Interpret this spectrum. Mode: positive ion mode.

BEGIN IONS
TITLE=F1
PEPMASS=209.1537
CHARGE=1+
83.0494 24 C5H7O+ (loss of C8H14O)
84.9600 33
95.0859 40 C7H11+ (loss of C6H10O2)
107.0857 39 C8H11+ (loss of C5H10O2)
109.0649 48 C7H9O+ (loss of C6H12O)
109.1014 27 C8H13+ (loss of C5H8O2)
121.1012 24 C9H13+ (loss of C4H8O2)
135.1165 23 C10H15+ (loss of C3H6O2)
149.0117 35
151.1117 50 C10H15O+ (loss of C3H6O)
153.0907 24 C9H13O2+ (loss of C4H8)
191.1430 43 C13H19O+ (loss of H2O)
207.1201 32
209.1533 100 precursor
END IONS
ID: Composition C13H21O2+; not identified further. It comes off at 24.1 min.

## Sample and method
Organism or sample type: Nelumbo nucifera
Acquired on: Q Exactive
Study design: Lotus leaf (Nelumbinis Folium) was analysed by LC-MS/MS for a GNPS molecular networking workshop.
Run details: method: Q Exactive; material: leaf
Study: Workshop molecular network
